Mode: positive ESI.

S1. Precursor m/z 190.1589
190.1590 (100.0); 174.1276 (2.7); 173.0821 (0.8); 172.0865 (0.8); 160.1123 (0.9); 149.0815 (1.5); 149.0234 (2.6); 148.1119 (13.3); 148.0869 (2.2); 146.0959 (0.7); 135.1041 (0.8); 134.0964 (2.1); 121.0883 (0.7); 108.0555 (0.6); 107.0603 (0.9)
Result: Composition C13H20N+; not identified further. Eluted at 8.9 min.
Peak assignments: 134.0964 = C9H12N+ (loss of C4H8) | 146.0959 = C10H12N+ (loss of C3H8) | 148.1119 = C10H14N+ (loss of C3H6) | 160.1123 = C11H14N+ (loss of C2H6) | 174.1276 = C12H16N+ (loss of CH4) | 190.1590 = precursor
Candidates for C13H19N [M+H]+, with the chance of each: 4% 3,3-dimethyl-6-propan-2-yl-1,2-dihydroindole, CC(C)c1ccc2c(c1)NCC2(C)C | 4% 2-methyl-8-propan-2-yl-1,2,3,4-tetrahydroquinoline, CC1CCc2cccc(C(C)C)c2N1 | 4% 3,3-dimethyl-7-propan-2-yl-1,2-dihydroindole, CC(C)c1cccc2c1NCC2(C)C | 88% other

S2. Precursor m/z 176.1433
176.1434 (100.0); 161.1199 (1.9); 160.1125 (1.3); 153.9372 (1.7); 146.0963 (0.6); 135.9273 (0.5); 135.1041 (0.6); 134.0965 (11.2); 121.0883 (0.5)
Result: Composition C12H18N+; not identified further. Eluted at 9.1 min.
Peak assignments: 134.0965 = C9H12N+ (loss of C3H6) | 146.0963 = C10H12N+ (loss of C2H6) | 160.1125 = C11H14N+ (loss of CH4) | 161.1199 = C11H15N+• | 176.1434 = precursor

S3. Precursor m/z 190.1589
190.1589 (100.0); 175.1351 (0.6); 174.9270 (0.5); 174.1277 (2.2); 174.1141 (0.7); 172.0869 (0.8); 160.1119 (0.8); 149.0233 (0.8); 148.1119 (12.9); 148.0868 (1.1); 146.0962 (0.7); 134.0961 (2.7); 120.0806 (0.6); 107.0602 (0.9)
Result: Composition C13H20N+; not identified further. Eluted at 9.1 min.
Peak assignments: 120.0806 = C8H10N+ (loss of C5H10) | 134.0961 = C9H12N+ (loss of C4H8) | 146.0962 = C10H12N+ (loss of C3H8) | 148.1119 = C10H14N+ (loss of C3H6) | 160.1119 = C11H14N+ (loss of C2H6) | 174.1277 = C12H16N+ (loss of CH4) | 190.1589 = precursor
Candidates for C13H19N [M+H]+, with the chance of each: 4% 3,3-dimethyl-6-propan-2-yl-1,2-dihydroindole, CC(C)c1ccc2c(c1)NCC2(C)C | 4% 2-methyl-8-propan-2-yl-1,2,3,4-tetrahydroquinoline, CC1CCc2cccc(C(C)C)c2N1 | 4% 3,3-dimethyl-7-propan-2-yl-1,2-dihydroindole, CC(C)c1cccc2c1NCC2(C)C | 88% other

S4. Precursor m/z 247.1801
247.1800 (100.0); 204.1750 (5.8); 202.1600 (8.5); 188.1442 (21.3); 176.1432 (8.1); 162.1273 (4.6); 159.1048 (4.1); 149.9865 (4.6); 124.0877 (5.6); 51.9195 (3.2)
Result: Composition C15H23N2O+; not identified further. Eluted at 9.2 min.
Peak assignments: 159.1048 = C11H13N+• | 162.1273 = C11H16N+ (loss of C4H7NO) | 176.1432 = C12H18N+ (loss of C3H5NO) | 188.1442 = C13H18N+ (loss of C2H5NO) | 204.1750 = C14H22N+ (loss of HNCO) | 247.1800 = precursor
Candidates for C15H22N2O [M+H]+, with the chance of each: 17% Sophocarpine, O=C1C=CCC2C3CCCN4CCCC(CN12)C34 | 8% CC(=O)NCCCCNCC=Cc1ccccc1 | 75% other

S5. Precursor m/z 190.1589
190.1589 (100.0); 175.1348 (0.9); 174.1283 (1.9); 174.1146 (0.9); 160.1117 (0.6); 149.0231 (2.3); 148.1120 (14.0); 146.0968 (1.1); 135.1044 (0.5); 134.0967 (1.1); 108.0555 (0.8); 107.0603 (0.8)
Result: Composition C13H20N+; not identified further. Eluted at 9.3 min.
Peak assignments: 134.0967 = C9H12N+ (loss of C4H8) | 146.0968 = C10H12N+ (loss of C3H8) | 148.1120 = C10H14N+ (loss of C3H6) | 160.1117 = C11H14N+ (loss of C2H6) | 174.1283 = C12H16N+ (loss of CH4) | 190.1589 = precursor
Candidates for C13H19N [M+H]+, with the chance of each: 4% 3,3-dimethyl-6-propan-2-yl-1,2-dihydroindole, CC(C)c1ccc2c(c1)NCC2(C)C | 4% 2-methyl-8-propan-2-yl-1,2,3,4-tetrahydroquinoline, CC1CCc2cccc(C(C)C)c2N1 | 4% 3,3-dimethyl-7-propan-2-yl-1,2-dihydroindole, CC(C)c1cccc2c1NCC2(C)C | 88% other

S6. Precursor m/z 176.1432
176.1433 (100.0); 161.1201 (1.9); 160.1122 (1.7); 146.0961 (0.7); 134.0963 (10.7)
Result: Composition C12H18N+; not identified further. Eluted at 9.3 min.
Peak assignments: 134.0963 = C9H12N+ (loss of C3H6) | 146.0961 = C10H12N+ (loss of C2H6) | 160.1122 = C11H14N+ (loss of CH4) | 161.1201 = C11H15N+• | 176.1433 = precursor

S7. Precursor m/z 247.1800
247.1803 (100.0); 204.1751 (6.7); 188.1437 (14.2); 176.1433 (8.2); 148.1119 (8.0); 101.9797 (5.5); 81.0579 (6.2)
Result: Composition C15H23N2O+; not identified further. Eluted at 9.4 min.
Peak assignments: 148.1119 = C10H14N+ (loss of C5H9NO) | 176.1433 = C12H18N+ (loss of C3H5NO) | 188.1437 = C13H18N+ (loss of C2H5NO) | 204.1751 = C14H22N+ (loss of HNCO) | 247.1803 = precursor

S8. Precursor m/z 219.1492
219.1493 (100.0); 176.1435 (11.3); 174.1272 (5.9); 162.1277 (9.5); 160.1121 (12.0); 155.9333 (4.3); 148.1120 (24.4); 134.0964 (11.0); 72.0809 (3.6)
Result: Ion C13H19N2O+, likely [M+H]+ of C13H18N2O; structure open. Eluted at 9.5 min.
Peak assignments: 72.0809 = C4H10N+ | 134.0964 = C9H12N+ (loss of C4H7NO) | 148.1120 = C10H14N+ (loss of C3H5NO) | 160.1121 = C11H14N+ (loss of C2H5NO) | 162.1277 = C11H16N+ (loss of C2H3NO) | 174.1272 = C12H16N+ (loss of CH3NO) | 176.1435 = C12H18N+ (loss of HNCO) | 219.1493 = precursor

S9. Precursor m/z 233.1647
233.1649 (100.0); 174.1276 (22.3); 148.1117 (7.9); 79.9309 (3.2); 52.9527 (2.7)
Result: Ion C14H21N2O+, likely [M+H]+ of C14H20N2O; structure open. Eluted at 9.6 min.
Peak assignments: 148.1117 = C10H14N+ (loss of C4H7NO) | 174.1276 = C12H16N+ (loss of C2H5NO) | 233.1649 = precursor

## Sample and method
Species: Rattus
Instrument: Q Exactive
Preparation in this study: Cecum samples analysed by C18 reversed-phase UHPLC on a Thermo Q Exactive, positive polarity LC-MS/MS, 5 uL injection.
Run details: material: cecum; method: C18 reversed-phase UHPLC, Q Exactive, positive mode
Title: SEED - Rat Cecum
